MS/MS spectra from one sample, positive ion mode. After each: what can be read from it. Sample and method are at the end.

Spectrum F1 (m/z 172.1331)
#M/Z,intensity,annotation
137.0956,104,C9H13O+ loss of H2O + NH3
154.1221,634,C9H16NO+ loss of H2O
155.1060,38,C9H15O2+ loss of NH3
172.1325,999,C9H18NO2+ precursor
-> C9H17NO2, seen as [M+H]+. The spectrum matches gabapentin, NCC1(CC(=O)O)CCCCC1 (MSI level 2). It comes off at 2.3 min.

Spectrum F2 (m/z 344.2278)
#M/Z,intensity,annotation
89.0592,728,C4H9O2+ (*CCOCCO)
107.0699,57,C4H11O3+ (*OCCOCCO)
133.0853,999,C6H13O3+ (*CCOCCOCCO)
177.1117,228,C8H17O4+ (*CCOCCOCCOCCO)
283.1756,78,
327.1999,244,C14H31O8+ loss of NH3
-> [M+NH4]+ of C14H30O8: heptaethylene glycol, OCCOCCOCCOCCOCCOCCOCCO. (p = 0.95). It comes off at 2.9 min.
Chance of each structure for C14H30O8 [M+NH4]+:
- heptaethylene glycol, OCCOCCOCCOCCOCCOCCOCCO (0.95)
- not listed (0.05)

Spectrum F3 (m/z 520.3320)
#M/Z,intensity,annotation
87.0432,71,C4H7O2+
89.0592,930,C4H9O2+ (*CCOCCO)
107.0701,59,C4H11O3+ (*OCCOCCO)
133.0854,999,C6H13O3+ (*CCOCCOCCO)
177.1115,264,C8H17O4+ (*CCOCCOCCOCCO)
-> [M+NH4]+ of C22H46O12: undecaethylene glycol, OCCOCCOCCOCCOCCOCCOCCOCCOCCOCCOCCO. (p = 0.96). It comes off at 3.8 min.
Chance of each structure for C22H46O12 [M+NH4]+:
- undecaethylene glycol, OCCOCCOCCOCCOCCOCCOCCOCCOCCOCCOCCO (0.96)
- not listed (0.04)

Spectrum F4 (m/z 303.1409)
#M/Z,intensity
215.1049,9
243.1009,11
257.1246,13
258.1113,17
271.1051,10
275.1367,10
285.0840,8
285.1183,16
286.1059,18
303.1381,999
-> Not annotated. It comes off at 3.9 min.

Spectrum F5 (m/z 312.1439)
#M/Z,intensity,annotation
161.0954,85,C11H13O+ loss of C4H9NO5
193.1216,156,C12H17O2+ loss of C3H5NO4
203.1060,71,C13H15O2+ loss of C2H7NO4
220.1324,110,C13H18NO2+ loss of C2H4O4
248.1271,232,C14H18NO3+ loss of CH2O2 + H2O
266.1377,999,C14H20NO4+ loss of CH2O2
276.1220,53,
294.0966,68,
294.1330,176,C15H20NO5+ loss of H2O
312.1438,822,C15H22NO6+ precursor
-> Putatively 3-Pyrrolidineacetic acid, 2-carboxy-4-[(1Z,3E,5R)-5-carboxy-1-methyl-1,3-hexadien-1-yl]-, (2S,3S,4S)- (C15H21NO6, [M+H]+): CC(=CC=CC(C)C(=O)O)C1CNC(C(=O)O)C1CC(=O)O. It comes off at 2.9 min.

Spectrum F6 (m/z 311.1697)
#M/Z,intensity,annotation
59.0494,47,C3H7O+
89.0592,210,C4H9O2+
117.0540,999,C5H9O3+ loss of C8H18O5
118.0573,41,
133.0854,129,C6H13O3+ loss of C7H14O5
161.0802,45,C7H13O4+ loss of C6H14O4
-> The ion is C13H27O8+. (p = 1.00). It comes off at 3.4 min.

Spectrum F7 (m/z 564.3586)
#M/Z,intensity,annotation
87.0434,90,C4H7O2+
89.0591,877,C4H9O2+
107.0696,71,
131.0696,46,C6H11O3+
133.0852,999,C6H13O3+
175.0965,51,C8H15O4+
177.1113,209,C8H17O4+
317.1055,43,
-> [M+NH4]+ of C24H50O13. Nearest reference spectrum dodecaethylene glycol, OCCOCCOCCOCCOCCOCCOCCOCCOCCOCCOCCOCCO; the fit is partial, so an isomer is as likely. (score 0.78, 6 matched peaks). It comes off at 4.0 min.

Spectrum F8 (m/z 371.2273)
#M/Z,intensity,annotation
89.0592,999,C4H9O2+
90.0624,47,
107.0697,70,C4H11O3+
133.0854,794,C6H13O3+
134.0887,53,
177.1115,129,C8H17O4+ loss of C8H18O5
-> [M+H]+ of C16H34O9: Octaethylene glycol, OCCOCCOCCOCCOCCOCCOCCOCCO, or an isomer much like it. (p = 0.93). It comes off at 3.2 min.
Chance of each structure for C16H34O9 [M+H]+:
- Octaethylene glycol, OCCOCCOCCOCCOCCOCCOCCOCCO (0.46)
- not listed (0.54)

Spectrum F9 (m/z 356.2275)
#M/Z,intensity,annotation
89.0592,201,C4H9O2+
117.0541,999,C5H9O3+
118.0574,50,
133.0854,240,C6H13O3+
161.0803,128,C7H13O4+ loss of C8H21NO4
177.1117,88,C8H17O4+ loss of C7H17NO4
311.1691,168,C13H27O8+ loss of C2H7N
356.2290,43,C15H34NO8+ precursor
-> Likely formula C15H30O8 ([M+NH4]+, ion C15H34NO8+). (p = 0.96). It comes off at 3.4 min.
Chance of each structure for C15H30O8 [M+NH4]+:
- CCOCCOCCOCCOCCOCCOCC(=O)OC (0.30)
- CCOC(=O)CCOCCOCCOCCOCCOCCO (0.04)
- not listed (0.66)

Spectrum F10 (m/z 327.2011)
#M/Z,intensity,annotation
89.0592,999,C4H9O2+
107.0698,70,C4H11O3+
133.0855,838,C6H13O3+ loss of C8H18O5
134.0889,46,
177.1117,134,C8H17O4+ loss of C6H14O4
-> The ion is C14H31O8+. Likely class: Organooxygen compounds. (p = 1.00). It comes off at 2.9 min.

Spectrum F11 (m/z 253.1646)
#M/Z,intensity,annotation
59.0488,286,C3H7O+ loss of C8H18O5
89.0592,641,C4H9O2+ loss of C7H16O4
103.0748,999,C5H11O2+ (*CCOCCOC)
107.0698,49,
133.0855,404,C6H13O3+ loss of C5H12O3
147.1011,150,C7H15O3+ (*CCOCCOCCOC)
177.1118,51,C8H17O4+ loss of C3H8O2
-> Neutral formula C11H24O6 ([M+H]+); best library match 2,5,8,11,14-Pentaoxahexadecan-16-ol, SMILES COCCOCCOCCOCCOCCO. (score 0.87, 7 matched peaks). It comes off at 3.0 min.

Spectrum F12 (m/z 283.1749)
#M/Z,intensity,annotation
89.0591,999,C4H9O2+ (*CCOCCO)
107.0697,73,
133.0853,711,C6H13O3+ (*CCOCCOCCO)
177.1115,119,C8H17O4+ (*CCOCCOCCOCCO)
283.1721,78,C12H27O7+ precursor
-> [M+H]+, C12H26O7, OCCOCCOCCOCCOCCOCCO, Hexaethylene glycol [level 2]. It comes off at 2.6 min.

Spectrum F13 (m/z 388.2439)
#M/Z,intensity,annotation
89.0591,13,C4H9O2+
133.0854,15,C6H13O3+
154.0858,72,C8H12NO2+
186.1120,178,C9H16NO3+
203.1384,27,C9H19N2O3+ loss of C9H15NO3
225.1589,14,C12H21N2O2+ loss of C6H13NO4
243.1693,16,C12H23N2O3+ loss of C6H11NO3
257.1854,174,C13H25N2O3+ loss of C5H9NO3
356.2168,46,C17H30N3O5+ loss of CH4O
388.2437,999,C18H34N3O6+ precursor
-> The ion is C18H34N3O6+. (p = 0.99). It comes off at 2.4 min.

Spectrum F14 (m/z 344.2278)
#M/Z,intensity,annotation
89.0592,790,C4H9O2+ (*CCOCCO)
107.0697,66,C4H11O3+ (*OCCOCCO)
133.0854,999,C6H13O3+ (*CCOCCOCCO)
177.1116,248,C8H17O4+ (*CCOCCOCCOCCO)
239.1482,61,C10H23O6+ (*OCCOCCOCCOCCOCCO)
283.1742,63,C12H27O7+ (*OCCOCCOCCOCCOCCOCCO)
327.2003,252,C14H31O8+ loss of NH3
-> [M+NH4]+ of C14H30O8: heptaethylene glycol, OCCOCCOCCOCCOCCOCCOCCO. (p = 0.96). It comes off at 2.9 min.
Chance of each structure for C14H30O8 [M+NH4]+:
- heptaethylene glycol, OCCOCCOCCOCCOCCOCCOCCO (0.96)
- not listed (0.04)

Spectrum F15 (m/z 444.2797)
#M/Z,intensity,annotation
89.0589,260,C4H9O2+
117.0538,999,C5H9O3+
118.0570,43,
133.0850,315,C6H13O3+
161.0798,147,C7H13O4+
177.1110,89,C8H17O4+
-> Likely formula C19H38O10 ([M+NH4]+, ion C19H42NO10+). Likely class: Carboxylic acids and derivatives. (p = 0.95). It comes off at 3.9 min.
Chance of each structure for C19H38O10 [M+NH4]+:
- CCOC(=O)CCOCCOCCOCCOCCOCCOCCOCCO (0.30)
- CCOCCOCCOCCOCCOCCOCCOCCOCC(=O)OC (0.22)
- not listed (0.48)

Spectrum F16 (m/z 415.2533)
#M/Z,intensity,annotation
87.0435,57,C4H7O2+
89.0591,999,C4H9O2+
90.0623,88,
107.0696,79,C4H11O3+
133.0852,831,C6H13O3+
134.0885,109,
177.1113,125,C8H17O4+
-> Formula C18H38O10, ion [M+H]+. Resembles Nonaethylene glycol (OCCOCCOCCOCCOCCOCCOCCOCCOCCO) but not peak for peak; possibly an isomer. It comes off at 3.4 min.

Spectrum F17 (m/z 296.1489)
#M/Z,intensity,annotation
149.0956,61,C10H13O+ loss of C5H9NO4
165.0905,107,C10H13O2+ loss of C5H9NO3
191.1061,80,C12H15O2+ loss of C3H7NO3
192.1009,43,C11H14NO2+ loss of C4H8O3
208.1326,45,C12H18NO2+ loss of C3H4O3
223.1322,42,C13H19O3+ loss of C2H3NO2
238.1067,102,C12H16NO4+ loss of C3H6O
250.1431,260,C14H20NO3+ loss of CH2O2
254.1381,36,C13H20NO4+ loss of C2H2O
296.1485,999,C15H22NO5+ precursor
-> Likely formula C15H21NO5 ([M+H]+, ion C15H22NO5+). (p = 0.87). It comes off at 2.8 min.

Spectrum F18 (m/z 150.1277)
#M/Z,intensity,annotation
91.0537,600,C7H7+ loss of C3H9N
119.0850,842,C9H11+ loss of CH5N
150.1272,999,C10H16N+ precursor
-> The ion is C10H16N+. Likely class: Benzene and substituted derivatives. (p = 1.00). It comes off at 2.7 min.

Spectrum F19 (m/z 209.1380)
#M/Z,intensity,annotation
59.0487,266,C3H7O+ loss of C6H14O4
89.0591,488,C4H9O2+ loss of C5H12O3
103.0747,999,C5H11O2+ loss of C4H10O3
133.0853,306,C6H13O3+ loss of C3H8O2
147.1009,97,C7H15O3+ loss of C2H6O2
165.1115,41,C7H17O4+ loss of C2H4O
209.1393,157,C9H21O5+ precursor
-> The ion is C9H21O5+. Likely class: Organooxygen compounds. (p = 1.00). It comes off at 2.6 min.

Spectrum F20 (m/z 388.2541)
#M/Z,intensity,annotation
89.0591,812,C4H9O2+ (*CCOCCO)
107.0696,66,C4H11O3+ (*OCCOCCO)
133.0853,999,C6H13O3+ (*CCOCCOCCO)
177.1113,238,C8H17O4+ (*CCOCCOCCOCCO)
371.2259,115,C16H35O9+ loss of NH3
-> [M+NH4]+ of C16H34O9: Octaethylene glycol, OCCOCCOCCOCCOCCOCCOCCOCCO. Likely class: Organooxygen compounds. (p = 0.90). It comes off at 3.2 min.
Chance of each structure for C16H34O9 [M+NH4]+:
- Octaethylene glycol, OCCOCCOCCOCCOCCOCCOCCOCCO (0.90)
- not listed (0.10)

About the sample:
Source given for the study: environmental samples
Instrument: LTQ Orbitrap Elite
Preparation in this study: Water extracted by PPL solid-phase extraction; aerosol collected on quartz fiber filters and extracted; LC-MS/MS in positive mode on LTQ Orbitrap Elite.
Sample metadata: extract: PPL solid-phase extraction; site: Imperial Beach; setting: surf zone; latitude and longitude as deposited: 32.58 N, 117.13 W; method: LC-MS/MS positive mode, LTQ Orbitrap Elite; material: seawater or river water
Project: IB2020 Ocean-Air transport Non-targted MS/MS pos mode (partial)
